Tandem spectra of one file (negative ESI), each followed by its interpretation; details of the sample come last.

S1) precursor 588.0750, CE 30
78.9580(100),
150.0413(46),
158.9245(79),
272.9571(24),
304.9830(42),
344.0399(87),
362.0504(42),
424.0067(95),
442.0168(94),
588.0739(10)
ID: C16H25N5O15P2, seen as [M-H]-. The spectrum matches GDP-L-fucose, CC1OC(OP(=O)(O)OP(=O)(O)OCC2OC(n3cnc4c(=O)[nH]c(N)nc43)C(O)C2O)C(O)C(O)C1O (MSI level 2). Stereochemistry is not determined. Compound class: Purine nucleotides. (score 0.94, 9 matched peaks). Retention time: 667 s.
Peaks:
  78.9580 O3P-
  588.0739 precursor

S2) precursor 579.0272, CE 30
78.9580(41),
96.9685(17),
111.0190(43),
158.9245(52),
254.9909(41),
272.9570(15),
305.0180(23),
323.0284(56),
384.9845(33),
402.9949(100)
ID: [M-H]-, C15H22N2O18P2, O=C(O)C1OC(OP(=O)(O)OP(=O)(O)OCC2OC(n3ccc(=O)[nH]c3=O)C(O)C2O)C(O)C(O)C1O, Uridine 5'-diphosphoglucuronic acid [level 2] Stereochemistry is not determined. Compound class: Nucleosides, nucleotides, and analogues / Pyrimidine nucleotides. Retention time: 669 s.
Peaks:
  78.9580 O3P-
  96.9685 H2O4P-
  111.0190 C4H3N2O2-

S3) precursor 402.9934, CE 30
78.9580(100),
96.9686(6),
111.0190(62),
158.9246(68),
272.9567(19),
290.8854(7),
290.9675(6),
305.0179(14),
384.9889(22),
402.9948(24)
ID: C9H14N2O12P2, seen as [M-H]-. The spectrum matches Uridine 5'-diphosphate, O(CC1OC(n2ccc(=O)[nH]c2=O)C(O)C1O)P(=O)(O)OP(=O)(O)O (MSI level 2). Compound class: Nucleosides, nucleotides, and analogues / Pyrimidine nucleotides. May be an in-source fragment of S2. Retention time: 670 s.
Peaks:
  78.9580 O3P- metaphosphate
  96.9686 H2O4P- dihydrogen phosphate
  111.0190 C4H3N2O2- (*n1ccc(=O)[nH]c1=O)
  272.9567 C5H7O9P2-
  305.0179 C9H10N2O8P- (*P(=O)(O)OCC1OC(n2ccc(=O)[nH]c2=O)C(O)C1O)
  402.9948 precursor

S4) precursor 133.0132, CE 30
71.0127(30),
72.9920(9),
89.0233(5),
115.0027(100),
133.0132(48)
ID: [M-H]-, C4H6O5, O=C(O)CC(O)C(=O)O, Malic acid [level 2]. (Hydroxy acids and derivatives). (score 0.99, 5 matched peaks). Retention time: 672 s.
Peaks:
  71.0127 C3H3O2- (loss of CH2O3)
  72.9920 C2HO3- (loss of C2H4O2)
  89.0233 C3H5O3- (loss of CO2)
  115.0027 C4H3O4- (loss of H2O)
  133.0132 precursor

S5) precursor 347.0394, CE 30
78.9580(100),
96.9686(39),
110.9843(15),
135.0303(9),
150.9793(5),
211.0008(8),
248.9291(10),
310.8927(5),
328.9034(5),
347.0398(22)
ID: Putatively Inosine-5'-monophosphate (C10H13N4O8P, [M-H]-): O=P(O)(O)OCC1OC(n2cnc3c(O)ncnc32)C(O)C1O. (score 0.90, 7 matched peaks). Retention time: 672 s.
Peaks:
  78.9580 O3P- metaphosphate
  96.9686 H2O4P- dihydrogen phosphate
  347.0398 precursor

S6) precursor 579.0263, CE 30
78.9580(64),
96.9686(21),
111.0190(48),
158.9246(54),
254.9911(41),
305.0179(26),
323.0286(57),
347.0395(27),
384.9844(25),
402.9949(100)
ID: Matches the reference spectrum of Uridine 5'-diphosphoglucuronic acid. Formula C15H22N2O18P2, ion [M-H]-, structure O=C(O)C1OC(OP(=O)(O)OP(=O)(O)OCC2OC(n3ccc(=O)[nH]c3=O)C(O)C2O)C(O)C(O)C1O. Stereochemistry is not determined. Compound class: Nucleosides, nucleotides, and analogues / Pyrimidine nucleotides. Retention time: 676 s.
Peaks:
  78.9580 O3P-
  96.9686 H2O4P-
  111.0190 C4H3N2O2-

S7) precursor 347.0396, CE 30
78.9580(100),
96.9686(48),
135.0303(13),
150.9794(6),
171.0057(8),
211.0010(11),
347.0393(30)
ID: Putatively Inosine-5'-monophosphate (C10H13N4O8P, [M-H]-): O=P(O)(O)OCC1OC(n2cnc3c(O)ncnc32)C(O)C1O. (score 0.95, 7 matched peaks). Retention time: 679 s.
Peaks:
  78.9580 O3P- metaphosphate
  96.9686 H2O4P- dihydrogen phosphate
  135.0303 C5H3N4O- (*n1cnc2c(O)ncnc21)
  347.0393 precursor

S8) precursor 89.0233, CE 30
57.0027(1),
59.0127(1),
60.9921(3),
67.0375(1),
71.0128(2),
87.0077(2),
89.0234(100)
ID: Ion C3H5O3-; neutral C3H6O3, RDBE 1; structure open. Retention time: 680 s.
Peaks:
  59.0127 C2H3O2- (loss of CH2O)
  60.9921 CHO3- (loss of C2H4)
  71.0128 C3H3O2- (loss of H2O)
  89.0234 precursor

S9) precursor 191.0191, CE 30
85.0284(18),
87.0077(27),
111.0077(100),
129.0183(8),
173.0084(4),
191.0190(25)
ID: [M-H]- of Citric acid (C6H8O7); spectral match. O=C(O)CC(O)(CC(=O)O)C(=O)O. (Organic acids and derivatives > Carboxylic acids and derivatives). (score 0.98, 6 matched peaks). Retention time: 680 s.
Peaks:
  85.0284 C4H5O2-
  87.0077 C3H3O3-
  111.0077 C5H3O3- (loss of CH4O4)
  129.0183 C5H5O4- (loss of CH2O3)
  173.0084 C6H5O6- (loss of H2O)
  191.0190 precursor

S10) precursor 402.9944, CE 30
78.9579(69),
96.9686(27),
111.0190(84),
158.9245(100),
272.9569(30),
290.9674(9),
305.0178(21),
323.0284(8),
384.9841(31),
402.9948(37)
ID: [M-H]- of Uridine 5'-diphosphate (C9H14N2O12P2); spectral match. O=c1ccn(C2OC(COP(=O)(O)OP(=O)(O)O)C(O)C2O)c(=O)[nH]1. Class: Nucleosides, nucleotides, and analogues / Pyrimidine nucleotides. May be an in-source fragment of S6. Retention time: 680 s.
Peaks:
  78.9579 O3P- metaphosphate
  96.9686 H2O4P- dihydrogen phosphate
  111.0190 C4H3N2O2- (*n1ccc(=O)[nH]c1=O)
  305.0178 C9H10N2O8P- (*P(=O)(O)OCC1OC(n2ccc(=O)[nH]c2=O)C(O)C1O)
  323.0284 C9H12N2O9P- (*OP(=O)(O)OCC1OC(n2ccc(=O)[nH]c2=O)C(O)C1O)
  384.9841 C9H11N2O11P2- (loss of H2O)
  402.9948 precursor

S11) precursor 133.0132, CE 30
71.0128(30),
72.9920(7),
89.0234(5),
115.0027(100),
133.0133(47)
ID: C4H6O5, seen as [M-H]-. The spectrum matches Malic acid, OC(CC(=O)O)C(=O)O (MSI level 2). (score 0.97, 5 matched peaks). Retention time: 681 s.
Peaks:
  71.0128 C3H3O2- (loss of CH2O3)
  72.9920 C2HO3- (loss of C2H4O2)
  89.0234 C3H5O3- (loss of CO2)
  115.0027 C4H3O4- (loss of H2O)
  133.0133 precursor

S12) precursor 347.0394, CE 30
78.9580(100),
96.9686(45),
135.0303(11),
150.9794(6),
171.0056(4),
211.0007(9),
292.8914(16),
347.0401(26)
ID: [M-H]-, C10H13N4O8P, O=P(O)(O)OCC1OC(n2cnc3c(O)ncnc32)C(O)C1O, Inosine-5'-monophosphate [level 2]. Class: Nucleosides, nucleotides, and analogues / Purine nucleotides. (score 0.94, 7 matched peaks). Retention time: 683 s.
Peaks:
  78.9580 O3P- metaphosphate
  96.9686 H2O4P- dihydrogen phosphate
  135.0303 C5H3N4O- (*n1cnc2c(O)ncnc21)
  347.0401 precursor

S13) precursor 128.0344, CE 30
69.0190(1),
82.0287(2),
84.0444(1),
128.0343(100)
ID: The ion is C5H6NO3-. (p = 1.00). Retention time: 683 s.
Peaks:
  82.0287 C4H4NO- (loss of CH2O2)
  84.0444 C4H6NO- (loss of CO2)
  128.0343 precursor

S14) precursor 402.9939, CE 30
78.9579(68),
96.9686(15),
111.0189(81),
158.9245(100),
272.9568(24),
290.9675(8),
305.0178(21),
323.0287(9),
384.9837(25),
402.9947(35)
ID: Putatively Uridine 5'-diphosphate (C9H14N2O12P2, [M-H]-): O=c1ccn(C2OC(COP(=O)(O)OP(=O)(O)O)C(O)C2O)c(=O)[nH]1. Retention time: 684 s.
Peaks:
  78.9579 O3P- metaphosphate
  96.9686 H2O4P- dihydrogen phosphate
  111.0189 C4H3N2O2- (*n1ccc(=O)[nH]c1=O)
  305.0178 C9H10N2O8P- (*P(=O)(O)OCC1OC(n2ccc(=O)[nH]c2=O)C(O)C1O)
  323.0287 C9H12N2O9P- (*OP(=O)(O)OCC1OC(n2ccc(=O)[nH]c2=O)C(O)C1O)
  384.9837 C9H11N2O11P2- (loss of H2O)
  402.9947 precursor

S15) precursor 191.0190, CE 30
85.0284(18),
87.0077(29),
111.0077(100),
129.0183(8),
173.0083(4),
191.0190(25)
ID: Putatively Citric acid (C6H8O7, [M-H]-): O=C(O)CC(O)(CC(=O)O)C(=O)O. Retention time: 685 s.
Peaks:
  85.0284 C4H5O2-
  87.0077 C3H3O3-
  111.0077 C5H3O3- (loss of CH4O4)
  129.0183 C5H5O4- (loss of CH2O3)
  173.0083 C6H5O6- (loss of H2O)
  191.0190 precursor

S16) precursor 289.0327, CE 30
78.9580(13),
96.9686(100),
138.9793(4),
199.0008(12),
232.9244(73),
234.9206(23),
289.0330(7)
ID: The ion is C7H14O10P-. Likely class: Organooxygen compounds. (p = 1.00). Retention time: 689 s.
Peaks:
  78.9580 O3P-
  96.9686 H2O4P-
  138.9793 C2H4O5P-
  199.0008 C4H8O7P- (loss of C3H6O3)
  289.0330 precursor

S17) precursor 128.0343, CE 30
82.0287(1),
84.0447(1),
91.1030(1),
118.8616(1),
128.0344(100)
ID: The ion is C5H6NO3-. (p = 0.92). Retention time: 689 s.
Peaks:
  82.0287 C4H4NO- (loss of CH2O2)
  84.0447 C4H6NO- (loss of CO2)
  128.0344 precursor

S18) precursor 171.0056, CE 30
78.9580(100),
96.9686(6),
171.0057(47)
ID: Ion C3H8O6P-, likely [M-H]- of C3H9O6P; structure open. (p = 0.90). Retention time: 690 s.
Chance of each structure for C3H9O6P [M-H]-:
  Glycerol 3-phosphate, O=P(O)(O)OCC(O)CO, p=24%
  Glycerol 2-phosphate, O=P(O)(O)OC(CO)CO, p=11%
  1,1-dihydroxypropan-2-yl dihydrogen phosphate, CC(OP(=O)(O)O)C(O)O, p=8%
  1,2-dihydroxypropyl dihydrogen phosphate, CC(O)C(O)OP(=O)(O)O, p=4%
  2-hydroperoxypropyl dihydrogen phosphate, CC(COP(=O)(O)O)OO, p=4%
  not listed, p=49%
Peaks:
  78.9580 O3P- (loss of C3H8O3)
  96.9686 H2O4P- (loss of C3H6O2)
  171.0057 precursor

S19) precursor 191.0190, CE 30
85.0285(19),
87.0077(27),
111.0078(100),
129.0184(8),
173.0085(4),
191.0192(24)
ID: Level 2: Citric acid | C6H8O7 | [M-H]- | O=C(O)CC(O)(CC(=O)O)C(=O)O. Belongs to Carboxylic acids and derivatives. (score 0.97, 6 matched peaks). Retention time: 693 s.
Peaks:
  85.0285 C4H5O2-
  87.0077 C3H3O3-
  111.0078 C5H3O3- (loss of CH4O4)
  129.0184 C5H5O4- (loss of CH2O3)
  173.0085 C6H5O6- (loss of H2O)
  191.0192 precursor

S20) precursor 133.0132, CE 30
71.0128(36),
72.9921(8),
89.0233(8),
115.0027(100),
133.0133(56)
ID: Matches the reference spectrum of Malic acid. Formula C4H6O5, ion [M-H]-, structure O=C(O)CC(O)C(=O)O. A positional isomer or stereoisomer could give the same spectrum. Class: Organic acids and derivatives / Hydroxy acids and derivatives. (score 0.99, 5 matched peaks). Retention time: 694 s.
Peaks:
  71.0128 C3H3O2- (loss of CH2O3)
  72.9921 C2HO3- (loss of C2H4O2)
  89.0233 C3H5O3- (loss of CO2)
  115.0027 C4H3O4- (loss of H2O)
  133.0133 precursor

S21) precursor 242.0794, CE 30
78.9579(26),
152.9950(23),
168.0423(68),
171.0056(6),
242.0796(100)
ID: The ion is C7H17NO6P-. (p = 1.00). Retention time: 696 s.
Peaks:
  78.9579 O3P-
  152.9950 C3H6O5P- (loss of C4H11NO)
  168.0423 C4H11NO4P- (loss of C3H6O2)
  171.0056 C3H8O6P- (loss of C4H9N)
  242.0796 precursor

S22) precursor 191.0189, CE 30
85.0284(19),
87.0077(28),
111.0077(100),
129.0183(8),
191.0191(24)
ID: Neutral formula C6H8O7 ([M-H]-); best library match Citric acid, SMILES O=C(O)CC(O)(CC(=O)O)C(=O)O. (Organic acids and derivatives / Carboxylic acids and derivatives). Retention time: 697 s.
Peaks:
  85.0284 C4H5O2-
  87.0077 C3H3O3-
  111.0077 C5H3O3- (loss of CH4O4)
  129.0183 C5H5O4- (loss of CH2O3)
  191.0191 precursor

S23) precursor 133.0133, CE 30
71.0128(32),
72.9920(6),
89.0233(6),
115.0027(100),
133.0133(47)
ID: [M-H]-, C4H6O5, O=C(O)CC(O)C(=O)O, Malic acid [level 2]. Class: Organic acids and derivatives / Hydroxy acids and derivatives. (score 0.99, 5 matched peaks). Retention time: 699 s.
Peaks:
  71.0128 C3H3O2- (loss of CH2O3)
  72.9920 C2HO3- (loss of C2H4O2)
  89.0233 C3H5O3- (loss of CO2)
  115.0027 C4H3O4- (loss of H2O)
  133.0133 precursor

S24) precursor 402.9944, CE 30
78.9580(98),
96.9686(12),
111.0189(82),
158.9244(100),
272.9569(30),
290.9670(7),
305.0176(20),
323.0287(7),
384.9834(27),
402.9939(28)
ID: Level 2: Uridine 5'-diphosphate | C9H14N2O12P2 | [M-H]- | O=c1ccn(C2OC(COP(=O)(O)OP(=O)(O)O)C(O)C2O)c(=O)[nH]1. Retention time: 699 s.
Peaks:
  78.9580 O3P- metaphosphate
  96.9686 H2O4P- dihydrogen phosphate
  111.0189 C4H3N2O2- (*n1ccc(=O)[nH]c1=O)
  290.9670 C5H9O10P2- (*C1OC(COP(=O)(O)OP(=O)(O)O)C(O)C1O)
  305.0176 C9H10N2O8P- (*P(=O)(O)OCC1OC(n2ccc(=O)[nH]c2=O)C(O)C1O)
  323.0287 C9H12N2O9P- (*OP(=O)(O)OCC1OC(n2ccc(=O)[nH]c2=O)C(O)C1O)
  384.9834 C9H11N2O11P2- (loss of H2O)
  402.9939 precursor

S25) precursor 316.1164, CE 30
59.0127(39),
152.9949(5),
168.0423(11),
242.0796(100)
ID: C8H20NO6P, seen as [M+CH3COO]-; assigned to Glycero-3-phosphocholine, C[N+](C)(C)CCOP(=O)([O-])OCC(O)CO. Likely class: Glycerophospholipids. (p = 0.98). Retention time: 702 s.
Chance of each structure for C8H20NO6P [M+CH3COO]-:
  Glycero-3-phosphocholine, C[N+](C)(C)CCOP(=O)([O-])OCC(O)CO, p=98%
  not listed, p=2%
Peaks:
  59.0127 C2H3O2-
  152.9949 C3H6O5P- glycerophosphate minus water
  168.0423 C4H11NO4P-
  242.0796 C7H17NO6P- (*[N+](C)(C)CCOP(=O)([O-])OCC(O)CO)

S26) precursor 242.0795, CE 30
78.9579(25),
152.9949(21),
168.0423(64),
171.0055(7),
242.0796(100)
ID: The ion is C7H17NO6P-. (p = 1.00). Retention time: 704 s.
Peaks:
  78.9579 O3P-
  152.9949 C3H6O5P- (loss of C4H11NO)
  168.0423 C4H11NO4P- (loss of C3H6O2)
  171.0055 C3H8O6P- (loss of C4H9N)
  242.0796 precursor

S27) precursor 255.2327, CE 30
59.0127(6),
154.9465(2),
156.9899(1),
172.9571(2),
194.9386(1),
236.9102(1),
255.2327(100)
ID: Ion C16H31O2-, likely [M-H]- of C16H32O2; structure open. Likely class: Fatty Acyls. (p = 0.93). Retention time: 707 s.
Peaks:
  59.0127 C2H3O2-
  255.2327 precursor

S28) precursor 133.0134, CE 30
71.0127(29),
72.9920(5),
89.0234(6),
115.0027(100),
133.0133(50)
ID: The ion is C4H5O5-. (p = 0.92). Retention time: 707 s.
Peaks:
  71.0127 C3H3O2- (loss of CH2O3)
  72.9920 C2HO3- (loss of C2H4O2)
  89.0234 C3H5O3- (loss of CO2)
  115.0027 C4H3O4- (loss of H2O)
  133.0133 precursor

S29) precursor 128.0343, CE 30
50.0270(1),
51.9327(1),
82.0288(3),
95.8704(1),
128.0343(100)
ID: The ion is C5H6NO3-. (p = 0.92). Retention time: 708 s.
Peaks:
  82.0288 C4H4NO- (loss of CH2O2)
  128.0343 precursor

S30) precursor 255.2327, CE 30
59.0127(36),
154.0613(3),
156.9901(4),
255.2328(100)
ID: The ion is C16H31O2-. (p = 0.97). Retention time: 711 s.
Chance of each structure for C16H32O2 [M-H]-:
  tetradecan-2-yl acetate, CCCCCCCCCCCCC(C)OC(C)=O, p=11%
  Tetradecyl acetate, CCCCCCCCCCCCCCOC(C)=O, p=7%
  tetradecan-6-yl acetate, CCCCCCCCC(CCCCC)OC(C)=O, p=6%
  tetradecan-7-yl acetate, CCCCCCCC(CCCCCC)OC(C)=O, p=5%
  not listed, p=71%
Peaks:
  59.0127 C2H3O2-
  255.2328 precursor

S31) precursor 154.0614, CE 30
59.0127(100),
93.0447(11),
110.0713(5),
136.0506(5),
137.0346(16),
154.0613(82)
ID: C6H9N3O2, seen as [M-H]-; assigned to histidine, NC(Cc1c[nH]cn1)C(=O)O. (p = 0.95). Retention time: 713 s.
Chance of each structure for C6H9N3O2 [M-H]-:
  histidine, NC(Cc1c[nH]cn1)C(=O)O, p=95%
  not listed, p=5%
Peaks:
  59.0127 C2H3O2- acetate or sugar cross-ring ion
  93.0447 C5H5N2- (loss of CH3NO2)
  110.0713 C5H8N3- (loss of CO2)
  136.0506 C6H6N3O- (loss of H2O)
  137.0346 C6H5N2O2- (loss of NH3)
  154.0613 precursor

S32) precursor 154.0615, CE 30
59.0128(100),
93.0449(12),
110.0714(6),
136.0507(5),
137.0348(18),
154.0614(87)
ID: C6H9N3O2, seen as [M-H]-; assigned to histidine, NC(Cc1c[nH]cn1)C(=O)O. Likely class: Carboxylic acids and derivatives. (p = 0.94). Retention time: 717 s.
Chance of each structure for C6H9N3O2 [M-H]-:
  histidine, NC(Cc1c[nH]cn1)C(=O)O, p=94%
  not listed, p=6%
Peaks:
  59.0128 C2H3O2- acetate or sugar cross-ring ion
  93.0449 C5H5N2- (loss of CH3NO2)
  110.0714 C5H8N3- (loss of CO2)
  136.0507 C6H6N3O- (loss of H2O)
  137.0348 C6H5N2O2- (loss of NH3)
  154.0614 precursor

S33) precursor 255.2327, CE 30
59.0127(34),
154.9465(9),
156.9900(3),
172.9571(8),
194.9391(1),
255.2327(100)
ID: Ion C16H31O2-, likely [M-H]- of C16H32O2; structure open. Likely class: Fatty Acyls. (p = 0.92). Retention time: 721 s.
Peaks:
  59.0127 C2H3O2-
  255.2327 precursor

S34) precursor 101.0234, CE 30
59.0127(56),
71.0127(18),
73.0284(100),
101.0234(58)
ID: The ion is C4H5O3-. (p = 0.91). Retention time: 742 s.
Peaks:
  59.0127 C2H3O2- (loss of C2H2O)
  71.0127 C3H3O2- (loss of CH2O)
  73.0284 C3H5O2- (loss of CO)
  101.0234 precursor

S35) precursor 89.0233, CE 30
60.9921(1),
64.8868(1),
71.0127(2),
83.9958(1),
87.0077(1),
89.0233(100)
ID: Best formula C3H6O3 as [M-H]-; not identified further. Retention time: 744 s.
Peaks:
  60.9921 CHO3- (loss of C2H4)
  71.0127 C3H3O2- (loss of H2O)
  89.0233 precursor

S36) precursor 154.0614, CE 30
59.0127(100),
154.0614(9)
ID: C6H9N3O2, seen as [M-H]-; assigned to histidine, NC(Cc1c[nH]cn1)C(=O)O. (p = 0.95). Retention time: 748 s.
Chance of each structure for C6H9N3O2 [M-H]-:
  histidine, NC(Cc1c[nH]cn1)C(=O)O, p=95%
  not listed, p=5%
Peaks:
  59.0127 C2H3O2- acetate or sugar cross-ring ion
  154.0614 precursor

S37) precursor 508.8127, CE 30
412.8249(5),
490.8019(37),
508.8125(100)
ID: Unknown. Retention time: 759 s.

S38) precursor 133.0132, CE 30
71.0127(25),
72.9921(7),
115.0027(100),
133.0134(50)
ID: The ion is C4H5O5-. (p = 0.92). Retention time: 762 s.
Peaks:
  71.0127 C3H3O2- (loss of CH2O3)
  72.9921 C2HO3- (loss of C2H4O2)
  115.0027 C4H3O4- (loss of H2O)
  133.0134 precursor

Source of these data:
Organism: Mus musculus
Mass spectrometer: Thermo Q Exactive HF-X Orbitrap
Study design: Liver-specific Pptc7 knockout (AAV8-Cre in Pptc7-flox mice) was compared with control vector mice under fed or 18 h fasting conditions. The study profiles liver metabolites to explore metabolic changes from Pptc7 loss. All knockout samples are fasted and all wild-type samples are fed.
Sample metadata: genotype: wild type; method: HILIC negative mode; material: Liver; treatment: fed (control); extract: acetonitrile/methanol/water 4/4/2
Dataset: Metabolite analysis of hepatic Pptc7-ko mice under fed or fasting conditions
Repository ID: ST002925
